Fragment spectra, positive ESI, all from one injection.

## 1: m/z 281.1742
strong (>30%): 127.1121 [C8H15O+ (C8H10O3 lost)] 99.0441 [C5H7O2+ (C11H18O2 lost)] 177.0915 [C11H13O2+ (C5H12O2 lost)] 135.0808 [C9H11O+ (C7H14O3 lost)] 155.1070 [C9H15O2+ (C7H10O2 lost)] 95.0855 [C7H11+ (C9H14O4 lost)] 281.1726 [C16H25O4+ (precursor)] 183.1020 [C10H15O3+ (C6H10O lost)] 107.0856 [C8H11+ (C8H14O4 lost)] 71.0495 [C4H7O+] 245.1540 [C16H21O2+ (2 H2O lost)] 135.0210 265.1441 [C15H21O4+ (CH4 lost)] 125.0964 [C8H13O+ (C8H12O3 lost)] 123.0807 [C8H11O+ (C8H14O3 lost)] 247.1332 [C15H19O3+ (CH6O lost)] 263.1645 [C16H23O3+ (H2O lost)] 159.0805 165.0912 [C10H13O2+ (C6H12O2 lost)] 133.1014 [C10H13+ (C6H12O4 lost)]
medium (5-30%): 137.0963 [C9H13O+ (C7H12O3 lost)] 93.0700 [C7H9+ (C9H16O4 lost)] 81.0700 [C6H9+] 89.0598 163.1117 [C11H15O+ (C5H10O3 lost)] 205.1230 [C13H17O2+ (C3H8O2 lost)] 69.0338 [C4H5O+] 195.1021 [C11H15O3+ (C5H10O lost)]
Best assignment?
Ion formula C16H25O4+; adduct and structure open. RT 211 s.

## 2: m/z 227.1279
strong (>30%): 163.1117 [C11H15O+ (CH2O2 + H2O lost)] 227.1278 [C12H19O4+ (precursor)] 135.1171 [C10H15+ (C2H4O4 lost)] 145.1014 [C11H13+ (CH6O4 lost)] 95.0855 [C7H11+ (C5H8O4 lost)]
medium (5-30%): 107.0856 [C8H11+ (C4H8O4 lost)] 93.0699 [C7H9+ (C5H10O4 lost)] 181.1225 [C11H17O2+ (CH2O2 lost)] 121.1014 [C9H13+ (C3H6O4 lost)] 79.0544 [C6H7+ (C6H12O4 lost)] 81.0700 [C6H9+ (C6H10O4 lost)] 164.1152 119.0858 [C9H11+ (C3H8O4 lost)] 209.1174 [C12H17O3+ (H2O lost)] 83.0856 [C6H11+ (C6H8O4 lost)] 149.0599 136.1205 67.0546 [C5H7+ (C7H12O4 lost)] 107.0492 [C7H7O+ (C5H12O3 lost)] 109.1013 [C8H13+ (C4H6O4 lost)] 55.0547 [C4H7+ (C8H12O4 lost)] 117.0700 [C9H9+ (C3H10O4 lost)] 99.0441
weak (<5%): 69.0702 [C5H9+ (C7H10O4 lost)] 133.1015 [C10H13+ (C2H6O4 lost)] 95.0491 [C6H7O+ (C6H12O3 lost)] 125.0600 [C7H9O2+ (C5H10O2 lost)] 121.0650 [C8H9O+ (C4H10O3 lost)]
Annotation?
Level 3: related to the [M+H]+ ion of Dodecanedioic acid, O=C(O)CCCCCCCCCCC(=O)O, with -H4 (-4.0313 Da). So [M+H]+ of C12H18O4. The link is tentative. RT 213 s.

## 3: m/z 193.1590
strong (>30%): 135.1171 [C10H15+ (C3H6O lost)] 119.0858 [C9H11+ (C4H10O lost)] 109.1013 [C8H13+ (C5H8O lost)] 133.1015 [C10H13+ (C3H8O lost)] 175.1483 [C13H19+ (H2O lost)]
medium (5-30%): 193.1592 [C13H21O+ (precursor)] 107.0856 [C8H11+ (C5H10O lost)] 95.0855 [C7H11+ (C6H10O lost)] 81.0700 [C6H9+ (C7H12O lost)] 89.0598 121.1014 [C9H13+ (C4H8O lost)] 123.0807 [C8H11O+ (C5H10 lost)] 149.1327 [C11H17+ (C2H4O lost)] 93.0699 [C7H9+ (C6H12O lost)] 137.0965 [C9H13O+ (C4H8 lost)] 69.0702 [C5H9+ (C8H12O lost)] 83.0493 [C5H7O+ (C8H14 lost)] 136.1206 105.0700 [C8H9+ (C5H12O lost)] 85.0649 [C5H9O+ (C8H12 lost)] 109.0649 [C7H9O+ (C6H12 lost)] 67.0546 [C5H7+ (C8H14O lost)] 151.1118 [C10H15O+ (C3H6 lost)] 101.0598 147.1171 [C11H15+ (C2H6O lost)] 159.1170 [C12H15+ (CH6O lost)] 135.0808 [C9H11O+ (C4H10 lost)] 134.1048
Which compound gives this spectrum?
Ion formula C13H21O+; adduct and structure open. RT 206 s.

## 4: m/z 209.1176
strong (>30%): 149.0599 [C9H9O2+ (C3H8O lost)] 135.1171 [C10H15+ (C2H2O3 lost)] 95.0856 [C7H11+ (C5H6O3 lost)] 163.1117 [C11H15O+ (CH2O2 lost)] 93.0699 [C7H9+ (C5H8O3 lost)] 105.0336 [C7H5O+ (C5H12O2 lost)] 107.0856 [C8H11+ (C4H6O3 lost)] 145.1014 [C11H13+ (CH2O2 + H2O lost)]
medium (5-30%): 79.0544 [C6H7+ (C6H10O3 lost)] 81.0700 [C6H9+ (C6H8O3 lost)] 121.1014 [C9H13+ (C3H4O3 lost)] 119.0858 [C9H11+ (C3H6O3 lost)] 67.0546 [C5H7+ (C7H10O3 lost)] 99.0441 [C5H7O2+ (C7H10O lost)] 55.0547 [C4H7+ (C8H10O3 lost)] 107.0492 [C7H7O+ (C5H10O2 lost)] 150.1279 133.1015 [C10H13+ (C2H4O3 lost)] 83.0856 [C6H11+ (C6H6O3 lost)] 117.0701 [C9H9+ (C3H8O3 lost)] 105.0700 [C8H9+ (C4H8O3 lost)] 95.0492 [C6H7O+ (C6H10O2 lost)] 69.0702 [C5H9+ (C7H8O3 lost)] 121.0650 [C8H9O+ (C4H8O2 lost)] 71.0494 [C4H7O+ (C8H10O2 lost)] 167.1544 151.1119 [C10H15O+ (C2H2O2 lost)] 136.1205
Identity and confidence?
Ion formula C12H17O3+; adduct and structure open. RT 213 s.

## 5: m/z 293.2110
strong (>30%): 107.0856 [C8H11+ (C10H18O3 lost)] 125.0964 [C8H13O+ (C10H16O2 lost)] 127.1120 [C8H15O+ (C10H14O2 lost)] 123.0807 [C8H11O+ (C10H18O2 lost)] 105.0700 [C8H9+ (C10H20O3 lost)] 95.0856 [C7H11+ (C11H18O3 lost)] 193.1592 [C13H21O+ (C5H8O2 lost)] 93.0700 [C7H9+] 155.1068 [C9H15O2+ (C9H14O lost)] 71.0494 [C4H7O+] 119.0857 [C9H11+ (C9H18O3 lost)] 99.0441 [C5H7O2+ (C13H22O lost)] 81.0700 [C6H9+] 149.0963 [C10H13O+ (C8H16O2 lost)] 189.1278 [C13H17O+ (C5H12O2 lost)] 175.1485 [C13H19+ (C5H10O3 lost)] 133.1015 [C10H13+ (C8H16O3 lost)] 109.0650 [C7H9O+ (C11H20O2 lost)] 121.1014 [C9H13+ (C9H16O3 lost)] 135.0807 [C9H11O+ (C9H18O2 lost)] 135.1172 [C10H15+ (C8H14O3 lost)]
medium (5-30%): 85.0649 [C5H9O+] 109.1013 [C8H13+ (C10H16O3 lost)] 147.1170 [C11H15+ (C7H14O3 lost)] 151.1119 [C10H15O+ (C8H14O2 lost)] 293.2115 [C18H29O3+ (precursor)] 159.1168 [C12H15+ (C6H14O3 lost)] 99.0805 [C6H11O+ (C12H18O2 lost)]
Best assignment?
Ion formula C18H29O3+; adduct and structure open. RT 208 s.

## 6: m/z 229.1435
strong (>30%): 147.1171 [C11H15+ (CH6O4 lost)] 229.1436 [C12H21O4+ (precursor)] 165.1276 [C11H17O+ (CH2O2 + H2O lost)]
medium (5-30%): 81.0701 [C6H9+ (C6H12O4 lost)] 175.1120 [C12H15O+ (3 H2O lost)] 123.1170 [C9H15+ (C3H6O4 lost)] 121.1014 [C9H13+ (C3H8O4 lost)] 119.0858 [C9H11+ (C3H10O4 lost)] 105.0701 [C8H9+ (C4H12O4 lost)] 157.1012 [C12H13+ (H8O4 lost)] 109.1014 [C8H13+ (C4H8O4 lost)] 211.1333 149.0601 148.1207 67.0546 [C5H7+ (C7H14O4 lost)] 195.1382 95.0856 [C7H11+ (C5H10O4 lost)] 107.0856 [C8H11+ (C4H10O4 lost)] 91.0543 [C7H7+ (C5H14O4 lost)] 97.0649 [C6H9O+ (C6H12O3 lost)] 193.1228 [C12H17O2+ (2 H2O lost)] 83.0857 [C6H11+ (C6H10O4 lost)] 125.0963 86.0602 69.0702 [C5H9+ (C7H12O4 lost)] 133.1017 [C10H13+ (C2H8O4 lost)] 109.0649 [C7H9O+ (C5H12O3 lost)] 111.0805
Best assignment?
C12H20O4, [M+H]+: FA 12:2;O2 or an isomer (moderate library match). Belongs to fatty acid. RT 221 s.

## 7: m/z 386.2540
strong (>30%): 211.1331 [C12H19O3+ (C8H17NO3 lost)] 228.0325 99.0441 [C5H7O2+] 153.0911 [C9H13O2+] 274.0380 351.2161 [C20H31O5+ (H2O + NH3 lost)]
medium (5-30%): 183.1019 [C10H15O3+] 193.1229 [C12H17O2+ (C8H19NO4 lost)] 109.0650 [C7H9O+] 333.2059 [C20H29O4+ (2 H2O + NH3 lost)] 125.0964 [C8H13O+] 315.1960 [C20H27O3+ (H9NO3 lost)] 127.0756 [C7H11O2+] 175.1120 [C12H15O+] 93.0699 [C7H9+] 135.0807 [C9H11O+] 107.0856 [C8H11+] 95.0856 [C7H11+] 133.1014 [C10H13+] 123.0807 [C8H11O+] 212.1366 193.0502 [C10H9O4+ (C10H27NO2 lost)] 167.1069 [C10H15O2+] 351.1814 97.0649 [C6H9O+] 165.0912 [C10H13O2+] 121.1013 [C9H13+] 81.0700 [C6H9+]
Identity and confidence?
C20H36NO6+; most likely C20H32O6 as [M+NH4]+. No structure assigned. RT 208 s.

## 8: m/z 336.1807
strong (>30%): 176.0708 [C10H10NO2+ (C8H16O3 lost)] 130.0654 [C9H8N+]
medium (5-30%): 222.0760 [C11H12NO4+ (C7H14O lost)] 290.1749 [C17H24NO3+ (CH2O2 lost)] 177.0742 146.0966 [C10H12N+ (C8H14O5 lost)] 192.1022 [C11H14NO2+ (C7H12O3 lost)]
weak (<5%): 336.1806 [C18H26NO5+ (precursor)] 131.0686 71.0858 223.0795 291.1785 99.0804 120.0810 131.0494 99.0441 107.0857 95.0855 81.0700 109.0651 125.0964 297.0420 113.0598 123.0806 119.0858 149.0963 103.0542 124.0759
Annotation?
C18H26NO5+; most likely C18H25NO5 as [M+H]+. No structure assigned. Likely class: Carboxylic acids and derivatives. RT 204 s.
Structure candidates for C18H25NO5 [M+H]+, most likely first: CCCCCC(=O)CC(NC(Cc1ccccc1)C(=O)O)C(=O)O (in silico), p=0.17 | none of these, p=0.83

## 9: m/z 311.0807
strong (>30%): 311.0809 [C12H15N4O4S+ (precursor)] 156.0768 [C6H10N3O2+ (C6H5NO2S lost)] 156.0115 [C6H6NO2S+ (C6H9N3O2 lost)] 108.0445 [C6H6NO+]
medium (5-30%): 92.0495 [C6H6N+] 245.1033 [C12H13N4O2+ (H2O2S lost)] 218.0231 [C6H8N3O4S+ (C6H7N lost)] 155.0691 157.0800
weak (<5%): 157.0150 173.0586 154.0612 [C6H8N3O2+ (C6H7NO2S lost)] 230.0797 127.0505 [C5H7N2O2+ (C7H8N2O2S lost)] 109.0479 85.0285 246.1070 158.0072 110.0601 [C6H8NO+] 68.0498 93.0529 65.0390 [C5H5+] 93.0573 125.0963 295.1084 107.0856 121.1013 95.0855
Identity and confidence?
Neutral formula C12H14N4O4S ([M+H]+); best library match Sulfadimethoxine, SMILES COc1cc(NS(=O)(=O)c2ccc(N)cc2)nc(OC)n1. Ambiguous: Sulfadoxine (COc1ncnc(NS(=O)(=O)c2ccc(N)cc2)c1OC) fits too. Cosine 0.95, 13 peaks. RT 205 s.

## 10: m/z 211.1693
strong (>30%): 109.1013 [C8H13+ (C5H10O2 lost)] 135.1171 [C10H15+ (C3H8O2 lost)] 149.0598 105.0336 95.0855 [C7H11+ (C6H12O2 lost)]
medium (5-30%): 175.1483 [C13H19+ (2 H2O lost)] 119.0857 133.1014 [C10H13+ (C3H10O2 lost)] 107.0856 [C8H11+ (C5H12O2 lost)] 193.1591 [C13H21O+ (H2O lost)] 137.0964 [C9H13O+ (C4H10O lost)] 81.0700 [C6H9+ (C7H14O2 lost)] 151.1482 [C11H19+ (C2H4O2 lost)] 121.1013 [C9H13+ (C4H10O2 lost)] 123.0806 [C8H11O+ (C5H12O lost)] 69.0702 [C5H9+ (C8H14O2 lost)] 83.0492 [C5H7O+ (C8H16O lost)] 109.0649 [C7H9O+ (C6H14O lost)] 151.1118 [C10H15O+ (C3H8O lost)] 136.1205 123.1170 [C9H15+ (C4H8O2 lost)] 95.0492 [C6H7O+ (C7H16O lost)] 110.1046 93.0699 [C7H9+ (C6H14O2 lost)] 67.0546 [C5H7+ (C8H16O2 lost)] 150.0631 83.0856 [C6H11+ (C7H12O2 lost)] 149.1326 [C11H17+ (C2H6O2 lost)]
What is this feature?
Ion formula C13H23O2+; adduct and structure open. RT 205 s.

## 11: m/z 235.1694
strong (>30%): 107.0857 [C8H11+ (C7H12O2 lost)] 95.0856 [C7H11+ (C8H12O2 lost)] 178.0865 147.1172 [C11H15+ (C4H8O2 lost)] 175.1119 [C12H15O+ (C3H8O lost)] 218.1178 109.0649 [C7H9O+ (C8H14O lost)] 179.1069 [C11H15O2+ (C4H8 lost)] 111.0442 [C6H7O2+ (C9H16 lost)] 81.0701 [C6H9+ (C9H14O2 lost)] 93.0699 [C7H9+ (C8H14O2 lost)] 119.0857 [C9H11+ (C6H12O2 lost)] 235.1697 [C15H23O2+ (precursor)] 159.1168 [C12H15+ (C3H8O2 lost)]
medium (5-30%): 193.9308 200.1076 131.0860 [C10H11+ (C5H12O2 lost)] 137.0965 [C9H13O+ (C6H10O lost)] 105.0700 [C8H9+ (C7H14O2 lost)] 79.0545 [C6H7+ (C9H16O2 lost)] 95.0492 [C6H7O+ (C9H16O lost)] 111.0806 [C7H11O+ (C8H12O lost)] 71.0495 [C4H7O+ (C11H16O lost)] 133.1015 [C10H13+ (C5H10O2 lost)] 135.1171 [C10H15+ (C5H8O2 lost)] 160.0759 109.1013 [C8H13+ (C7H10O2 lost)] 121.1013 [C9H13+ (C6H10O2 lost)]
Identity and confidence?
C15H23O2+; most likely C15H22O2 as [M+H]+. No structure assigned. RT 217 s.

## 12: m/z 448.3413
strong (>30%): 430.3317 [C27H44NO3+ (H2O lost)]
medium (5-30%): 431.3351 128.0709 [C6H10NO2+] 245.1385 125.0965 [C8H13O+] 227.1280 [C12H19O4+] 89.0598 193.1228 [C12H17O2+] 123.0805 [C8H11O+] 93.0700 [C7H9+] 81.0700 [C6H9+] 123.1170 [C9H15+] 95.0492 [C6H7O+] 109.0650 [C7H9O+] 133.0861 121.1013 [C9H13+] 107.0856 [C8H11+] 189.1124 [C9H17O4+] 324.1466 83.0493 [C5H7O+] 99.0441 [C5H7O2+] 133.1017 [C10H13+] 161.1326 [C12H17+]
weak (<5%): 97.0649 [C6H9O+] 105.0699 [C8H9+] 101.0598 [C5H9O2+] 135.0808 [C9H11O+] 55.0548 [C4H7+]
What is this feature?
Tentative composition C27H46NO4+. RT 206 s.

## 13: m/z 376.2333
strong (>30%): 59.0496 [C3H7O+] 143.0705 [C7H11O3+] 359.2062 [C18H31O7+ (NH3 lost)] 125.0964 [C8H13O+] 83.0856 [C6H11+] 107.0856 [C8H11+] 111.0806 [C7H11O+] 69.0702 [C5H9+] 99.0441 [C5H7O2+] 81.0701 [C6H9+] 125.0600 [C7H9O2+] 217.1435 [C11H21O4+ (C7H13NO3 lost)] 97.1012 [C7H13+] 231.1228 [C11H19O5+ (C7H15NO2 lost)] 217.1074 [C10H17O5+ (C8H17NO2 lost)] 95.0856 [C7H11+] 341.1953 [C18H29O6+ (H2O + NH3 lost)] 143.1069 [C8H15O2+] 55.0547 [C4H7+] 71.0495 [C4H7O+]
medium (5-30%): 245.1383 [C12H21O5+ (C6H13NO2 lost)] 139.0758 [C8H11O2+] 97.0649 [C6H9O+] 109.0650 [C7H9O+] 153.0910 [C9H13O2+] 135.0808 [C9H11O+] 188.0712 [C11H10NO2+ (C7H24O5 lost)] 189.1123 [C9H17O4+ (C9H17NO3 lost)]
Best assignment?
Ion formula C18H34NO7+; adduct and structure open. RT 208 s.

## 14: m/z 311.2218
strong (>30%): 85.0285 [C4H5O2+] 125.0963 [C8H13O+ (C10H18O3 lost)] 107.0856 [C8H11+] 127.1119 [C8H15O+ (C10H16O3 lost)] 193.1591 [C13H21O+ (C5H10O3 lost)] 211.1695 [C13H23O2+ (C5H8O2 lost)] 109.1013 [C8H13+] 155.1067 [C9H15O2+ (C9H16O2 lost)] 175.1483 [C13H19+ (C5H12O4 lost)] 123.0806 [C8H11O+ (C10H20O3 lost)] 99.0441 [C5H7O2+] 105.0700 [C8H9+] 71.0494 [C4H7O+] 93.0699 [C7H9+] 189.1277
medium (5-30%): 151.1118 [C10H15O+ (C8H16O3 lost)] 133.1014 [C10H13+ (C8H18O4 lost)] 99.0805 [C6H11O+] 275.2006 [C18H27O2+ (2 H2O lost)] 69.0338 [C4H5O+] 81.0700 [C6H9+] 293.2110 [C18H29O3+ (H2O lost)] 149.0962 [C10H13O+ (C8H18O3 lost)] 95.0855 [C7H11+] 85.0648 [C5H9O+] 119.0857 [C9H11+ (C9H20O4 lost)] 147.1171 [C11H15+ (C7H16O4 lost)] 165.1275 [C11H17O+ (C7H14O3 lost)]
What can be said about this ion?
Ion formula C18H31O4+; adduct and structure open. RT 209 s.

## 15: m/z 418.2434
strong (>30%): 99.0441 [C5H7O2+]
medium (5-30%): 294.0794 71.0495 [C4H7O+] 159.0916 215.0816 83.0493 [C5H7O+] 383.2065 [C20H31O7+ (H2O + NH3 lost)] 209.1176 [C12H17O3+] 81.0700 [C6H9+] 95.0856 [C7H11+] 123.0806 [C8H11O+] 101.0599 [C5H9O2+] 100.0474 107.0855 [C8H11+] 125.0962 [C8H13O+] 165.0913 [C10H13O2+] 121.1013 [C9H13+] 167.1069 [C10H15O2+]
weak (<5%): 55.0547 [C4H7+] 109.1013 [C8H13+] 109.0650 [C7H9O+] 294.1099 191.1070 [C12H15O2+] 93.0700 [C7H9+] 153.0912 79.0544 135.0808 183.1019
Which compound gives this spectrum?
C20H36NO8+; most likely C20H32O8 as [M+NH4]+. No structure assigned. RT 222 s.

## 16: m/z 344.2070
strong (>30%): 183.1020 [C10H15O3+ (C7H15NO3 lost)] 327.1804 [C17H27O6+ (NH3 lost)] 267.1593 [C15H23O4+ (C2H7NO2 lost)] 123.0806 [C8H11O+] 125.0963 [C8H13O+]
medium (5-30%): 309.1697 [C17H25O5+ (H2O + NH3 lost)] 291.1593 [C17H23O4+ (2 H2O + NH3 lost)] 273.1484 [C17H21O3+ (H9NO3 lost)] 89.0598 [C4H9O2+] 121.1014 [C9H13+] 165.0911 [C10H13O2+ (C7H17NO4 lost)] 311.2216 155.1069 [C9H15O2+ (C8H15NO4 lost)] 140.0168 99.0441 [C5H7O2+] 111.0806 [C7H11O+] 127.1120 [C8H15O+] 153.0912 [C9H13O2+ (C8H17NO4 lost)] 137.0965 [C9H13O+] 139.0758 [C8H11O2+] 109.1013 [C8H13+] 93.0699 [C7H9+] 81.0700 [C6H9+] 95.0855 [C7H11+] 328.1834 119.0858 [C9H11+] 107.0856 [C8H11+] 291.1952
Identity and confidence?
C17H30NO6+; most likely C17H26O6 as [M+NH4]+. No structure assigned. RT 215 s.

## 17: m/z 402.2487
strong (>30%): 99.0441 [C5H7O2+] 349.2010 [C20H29O5+ (2 H2O + NH3 lost)] 86.0965 165.0912 [C10H13O2+] 183.1020 [C10H15O3+] 123.0807 [C8H11O+] 109.0649 [C7H9O+] 231.1706 256.1908 [C14H26NO3+ (C6H10O4 lost)] 107.0857 [C8H11+] 331.1905 [C20H27O4+ (H9NO3 lost)] 367.2113 [C20H31O6+ (H2O + NH3 lost)] 74.0967 95.0856 [C7H11+] 137.0966 [C9H13O+]
medium (5-30%): 125.0965 [C8H13O+] 81.0701 [C6H9+] 111.0807 [C7H11O+] 121.1014 [C9H13+] 85.0649 [C5H9O+] 127.0757 [C7H11O2+] 71.0495 [C4H7O+] 95.0491 [C6H7O+] 267.1594 [C15H23O4+ (C5H13NO3 lost)] 93.0700 [C7H9+] 153.0913 [C9H13O2+] 149.0962 [C10H13O+] 99.0805 [C6H11O+]
Identity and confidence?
Ion formula C20H36NO7+; adduct and structure open. RT 210 s.

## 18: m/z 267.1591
strong (>30%): 183.1020 [C10H15O3+ (C5H8O lost)] 165.0912 [C10H13O2+ (C5H10O2 lost)]
medium (5-30%): 123.0807 [C8H11O+ (C7H12O3 lost)] 144.0811 191.1071 [C12H15O2+ (C3H8O2 lost)] 125.0600 [C7H9O2+ (C8H14O2 lost)] 137.0965 [C9H13O+ (C6H10O3 lost)] 249.1485 [C15H21O3+ (H2O lost)] 99.0441 [C5H7O2+ (C10H16O2 lost)] 101.0598 [C5H9O2+ (C10H14O2 lost)] 81.0700 [C6H9+ (C9H14O4 lost)] 93.0700 [C7H9+ (C8H14O4 lost)] 107.0857 [C8H11+ (C7H12O4 lost)] 95.0856 [C7H11+ (C8H12O4 lost)] 189.1277 [C13H17O+ (C2H6O3 lost)] 184.1052 119.0858 [C9H11+ (C6H12O4 lost)] 171.1169 [C13H15+ (C2H8O4 lost)] 231.1381 [C15H19O2+ (2 H2O lost)] 147.0807 [C10H11O+ (C5H12O3 lost)] 155.1068 [C9H15O2+ (C6H8O2 lost)] 163.1117 [C11H15O+ (C4H8O3 lost)] 267.1583 [C15H23O4+ (precursor)] 124.1124 97.0649 [C6H9O+ (C9H14O3 lost)] 127.0756 [C7H11O2+ (C8H12O2 lost)] 105.0700 [C8H9+ (C7H14O4 lost)] 121.1014 [C9H13+ (C6H10O4 lost)]
Identity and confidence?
Ion formula C15H23O4+; adduct and structure open. RT 215 s.

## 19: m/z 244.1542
strong (>30%): 227.1278 [C12H19O4+ (NH3 lost)] 163.1117 [C11H15O+ (CH7NO3 lost)]
medium (5-30%): 125.0964 [C8H13O+ (C4H9NO3 lost)] 95.0855 [C7H11+ (C5H11NO4 lost)] 135.1172 [C10H15+ (C2H7NO4 lost)] 209.1175 [C12H17O3+ (H2O + NH3 lost)] 121.1015 [C9H13+ (C3H9NO4 lost)] 107.0856 [C8H11+ (C4H11NO4 lost)] 101.0598 [C5H9O2+ (C7H13NO2 lost)] 81.0701 [C6H9+ (C6H13NO4 lost)] 181.1225 [C11H17O2+ (CH5NO2 lost)] 97.1012 [C7H13+ (C5H9NO4 lost)] 109.1013 [C8H13+ (C4H9NO4 lost)] 93.0699 [C7H9+ (C5H13NO4 lost)] 228.1312 127.1119 [C8H15O+ (C4H7NO3 lost)] 145.1015 [C11H13+ (CH9NO4 lost)] 143.0706 [C7H11O3+ (C5H11NO lost)] 67.0546 [C5H7+ (C7H15NO4 lost)] 111.0805 [C7H11O+ (C5H11NO3 lost)] 119.0858 [C9H11+ (C3H11NO4 lost)] 99.0805 [C6H11O+ (C6H11NO3 lost)] 55.0547 [C4H7+ (C8H15NO4 lost)] 99.0441 [C5H7O2+ (C7H15NO2 lost)] 169.1227 [C10H17O2+ (C2H5NO2 lost)] 86.0965 85.0649 [C5H9O+ (C7H13NO3 lost)] 123.1169 [C9H15+ (C3H7NO4 lost)]
Best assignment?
Ion formula C12H22NO4+; adduct and structure open. RT 215 s.

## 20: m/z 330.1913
strong (>30%): 127.0757 [C7H11O2+] 169.0860 [C9H13O3+ (C7H15NO3 lost)] 209.1176 [C12H17O3+ (C4H11NO3 lost)] 173.0811 [C8H13O4+ (C8H15NO2 lost)] 313.1646 [C16H25O6+ (NH3 lost)] 295.1907
medium (5-30%): 149.0600 [C9H9O2+ (C7H19NO4 lost)] 97.0649 [C6H9O+] 267.1592 [C15H23O4+ (CH5NO2 lost)] 125.0964 [C8H13O+] 95.0855 [C7H11+] 81.0701 [C6H9+] 121.1014 [C9H13+] 125.0600 [C7H9O2+] 109.1013 [C8H13+] 141.0914 [C8H13O2+ (C8H15NO4 lost)] 277.1796 295.1544 [C16H23O5+ (H2O + NH3 lost)] 249.1491 [C15H21O3+ (CH7NO3 lost)] 155.1069 [C9H15O2+ (C7H13NO4 lost)] 107.0857 [C8H11+] 157.0860 [C8H13O3+ (C8H15NO3 lost)] 123.0806 [C8H11O+] 111.0808 [C7H11O+] 139.0758 [C8H11O2+ (C8H17NO4 lost)] 109.0649 [C7H9O+] 93.0699 [C7H9+] 135.0808 [C9H11O+ (C7H17NO5 lost)]
Best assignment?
C16H28NO6+; most likely C16H24O6 as [M+NH4]+. No structure assigned. RT 210 s.

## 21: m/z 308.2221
strong (>30%): 308.2221 [C18H30NO3+ (precursor)]
medium (5-30%): 290.2115 [C18H28NO2+ (H2O lost)]
weak (<5%): 291.2148 163.1118 [C11H15O+ (C7H15NO2 lost)] 123.0806 [C8H11O+ (C10H19NO2 lost)] 125.0963 [C8H13O+ (C10H17NO2 lost)] 85.0285 [C4H5O2+] 99.0442 [C5H7O2+] 107.0856 [C8H11+] 291.1957 [C18H27O3+ (NH3 lost)] 109.0649 [C7H9O+ (C11H21NO2 lost)] 95.0857 [C7H11+] 149.0963 [C10H13O+ (C8H17NO2 lost)] 262.2164 [C17H28NO+ (CH2O2 lost)] 135.0808 [C9H11O+ (C9H19NO2 lost)] 121.1014 [C9H13+ (C9H17NO3 lost)] 97.0649 [C6H9O+] 131.0858 [C10H11+ (C8H19NO3 lost)] 93.0699 [C7H9+] 81.0701 [C6H9+] 273.1845 [C18H25O2+ (H2O + NH3 lost)] 133.1015 [C10H13+ (C8H17NO3 lost)] 127.0757 71.0494 127.1120 209.1541 83.0493 137.0965
Best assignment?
Ion formula C18H30NO3+; adduct and structure open. RT 212 s.

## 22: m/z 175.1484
strong (>30%): 175.1484 [C13H19+ (precursor)] 133.1015 [C10H13+ (C3H6 lost)] 119.0858 [C9H11+ (C4H8 lost)]
medium (5-30%): 105.0700 [C8H9+ (C5H10 lost)] 81.0700 [C6H9+ (C7H10 lost)] 147.1170 [C11H15+ (C2H4 lost)] 95.0855 [C7H11+ (C6H8 lost)] 107.0857 [C8H11+ (C5H8 lost)] 134.1048 69.0702 [C5H9+ (C8H10 lost)] 120.0892 93.0699 [C7H9+ (C6H10 lost)]
weak (<5%): 91.0542 [C7H7+ (C6H12 lost)] 87.0441 83.0856 55.0547 125.0027 97.0648 145.1015 106.0735 158.0030 141.0914 67.0546 131.0859 148.1206 106.9921 121.1013 130.0653
Annotation?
Ion formula C13H19+; adduct and structure open. RT 220 s.

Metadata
Source: Homo sapiens
Mass spectrometer: Q Exactive
Study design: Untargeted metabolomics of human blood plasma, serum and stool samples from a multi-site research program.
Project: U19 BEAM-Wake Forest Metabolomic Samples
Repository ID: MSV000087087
